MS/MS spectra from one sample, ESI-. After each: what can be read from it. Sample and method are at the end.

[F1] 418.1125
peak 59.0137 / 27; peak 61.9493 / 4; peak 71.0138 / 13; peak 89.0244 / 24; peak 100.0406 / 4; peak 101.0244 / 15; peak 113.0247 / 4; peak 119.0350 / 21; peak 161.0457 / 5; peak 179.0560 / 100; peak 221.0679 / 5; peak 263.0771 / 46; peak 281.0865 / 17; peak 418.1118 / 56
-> [M+Cl]- of C14H25NO11. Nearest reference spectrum Gal.beta.1-4GlcNAc, C1(OC2OC(CO)C(O)C(O)C2O)C(CO)OC(O)C(NC(C)=O)C1O; the fit is partial, so an isomer is as likely. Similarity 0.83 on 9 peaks. Observed at 8.5 min. Collision energy 57.
Peak formulas, by exact mass: m/z 418.1118 C14H25ClNO11- precursor; m/z 179.0560 C6H11O6-; m/z 161.0457 C6H9O5-; m/z 119.0350 C4H7O4-; m/z 113.0247 C5H5O3-; m/z 101.0244 C4H5O3-; m/z 89.0244 C3H5O3-; m/z 71.0138 C3H3O2-; m/z 59.0137 C2H3O2-

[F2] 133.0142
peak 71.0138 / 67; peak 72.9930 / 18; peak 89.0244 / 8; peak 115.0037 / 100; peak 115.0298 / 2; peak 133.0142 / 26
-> The ion is C4H5O5-. Likely class: Hydroxy acids and derivatives. Confidence 1.00. Observed at 8.6 min. Collision energy 57.
Peak formulas, by exact mass: m/z 133.0142 C4H5O5- precursor; m/z 115.0037 C4H3O4-; m/z 89.0244 C3H5O3-; m/z 72.9930 C2HO3-; m/z 71.0138 C3H3O2-

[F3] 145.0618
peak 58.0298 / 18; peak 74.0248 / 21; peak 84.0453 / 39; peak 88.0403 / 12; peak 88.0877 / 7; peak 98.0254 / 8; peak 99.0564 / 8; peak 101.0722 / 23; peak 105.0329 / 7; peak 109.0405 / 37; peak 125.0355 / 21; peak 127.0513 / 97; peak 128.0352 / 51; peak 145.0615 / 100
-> [M-H]- of Glutamine (C5H10N2O3); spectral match. N=C(O)CCC(N)C(=O)O The isomer Ala-gly (CC(N)C(=O)NCC(=O)O) fits about as well. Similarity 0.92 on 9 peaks. Observed at 8.6 min. Collision energy 57.
Peak formulas, by exact mass: m/z 145.0615 C5H9N2O3- precursor; m/z 128.0352 C5H6NO3-; m/z 127.0513 C5H7N2O2-; m/z 109.0405 C5H5N2O-; m/z 101.0722 C4H9N2O-; m/z 98.0254 C4H4NO2-; m/z 84.0453 C4H6NO-; m/z 74.0248 C2H4NO2-; m/z 58.0298 C2H4NO-

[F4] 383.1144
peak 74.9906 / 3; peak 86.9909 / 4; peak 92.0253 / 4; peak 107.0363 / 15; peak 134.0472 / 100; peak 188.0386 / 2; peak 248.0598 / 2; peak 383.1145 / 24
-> Putatively S-adenosylhomocysteine (C14H20N6O5S, [M-H]-): Nc1ncnc2c1ncn2C1OC(CSCCC(N)C(=O)O)C(O)C1O. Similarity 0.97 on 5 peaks. Observed at 8.7 min. Collision energy 57.
Peak formulas, by exact mass: m/z 383.1145 C14H19N6O5S- precursor; m/z 134.0472 C5H4N5- deprotonated adenine; m/z 107.0363 C4H3N4-; m/z 92.0253 C4H2N3-; m/z 86.9909 C3H3OS-; m/z 74.9906 C2H3OS-

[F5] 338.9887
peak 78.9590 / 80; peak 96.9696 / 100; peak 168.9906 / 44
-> The ion is C6H13O12P2-. Confidence 1.00. Observed at 8.8 min. Collision energy 57.
Peak formulas, by exact mass: m/z 168.9906 C3H6O6P-; m/z 96.9696 H2O4P-; m/z 78.9590 O3P-

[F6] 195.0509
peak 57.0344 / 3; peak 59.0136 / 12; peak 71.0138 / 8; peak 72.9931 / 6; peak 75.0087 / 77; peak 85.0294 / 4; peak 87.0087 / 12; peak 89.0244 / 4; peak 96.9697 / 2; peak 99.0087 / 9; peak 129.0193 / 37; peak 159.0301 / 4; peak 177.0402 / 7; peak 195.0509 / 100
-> Formula C6H12O7, ion [M-H]-. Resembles Gluconic acid (O=C(O)C(O)C(O)C(O)C(O)CO) but not peak for peak; possibly an isomer. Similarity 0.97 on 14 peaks. Observed at 8.9 min. Collision energy 57.
Peak formulas, by exact mass: m/z 195.0509 C6H11O7- precursor; m/z 177.0402 C6H9O6-; m/z 159.0301 C6H7O5-; m/z 129.0193 C5H5O4-; m/z 99.0087 C4H3O3-; m/z 89.0244 C3H5O3-; m/z 87.0087 C3H3O3-; m/z 85.0294 C4H5O2-; m/z 75.0087 C2H3O3-; m/z 72.9931 C2HO3-; m/z 71.0138 C3H3O2-; m/z 59.0136 C2H3O2-; m/z 57.0344 C3H5O-

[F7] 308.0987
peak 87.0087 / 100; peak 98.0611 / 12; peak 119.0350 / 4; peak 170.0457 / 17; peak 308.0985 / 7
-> C11H19NO9, seen as [M-H]-. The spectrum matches N-acetylneuraminate, CC(=O)NC1C(O)CC(O)(C(=O)O)OC1C(O)C(O)CO (MSI level 2). Ambiguous: Aceneuramic acid (CC(=O)NC(C(O)CC(=O)C(=O)O)C(O)C(O)C(O)CO) fits too. Observed at 8.9 min. Collision energy 57.
Peak formulas, by exact mass: m/z 308.0985 C11H18NO9- precursor; m/z 170.0457 C7H8NO4-; m/z 119.0350 C4H7O4-; m/z 98.0611 C5H8NO-; m/z 87.0087 C3H3O3-

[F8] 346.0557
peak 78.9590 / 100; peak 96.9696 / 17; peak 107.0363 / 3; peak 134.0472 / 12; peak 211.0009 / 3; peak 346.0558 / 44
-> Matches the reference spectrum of adenosine 5'-monophosphate. Formula C10H14N5O7P, ion [M-H]-, structure Nc1ncnc2c1ncn2C1OC(COP(=O)(O)O)C(O)C1O. Ambiguous: 3'-AMP (Nc1ncnc2c1ncn2C1OC(CO)C(OP(=O)(O)O)C1O) fits too. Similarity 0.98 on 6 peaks. Observed at 9.1 min. Collision energy 57.
Peak formulas, by exact mass: m/z 346.0558 C10H13N5O7P- precursor; m/z 211.0009 C5H8O7P-; m/z 134.0472 C5H4N5-; m/z 96.9696 H2O4P-; m/z 78.9590 O3P-

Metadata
Organism or sample type: Homo sapiens; Rickettsia parkeri
Instrument: Thermo Q Exactive HF hybrid Orbitrap
Preparation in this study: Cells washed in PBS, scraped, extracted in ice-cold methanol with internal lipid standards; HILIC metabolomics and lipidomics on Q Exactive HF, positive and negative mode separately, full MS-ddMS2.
Time: 4 days
Treatment: Rickettsia parkeri infection
Strain: A549
Material: A549 cells
Run details: genotype: Rickettsia parkeri & human
Dataset: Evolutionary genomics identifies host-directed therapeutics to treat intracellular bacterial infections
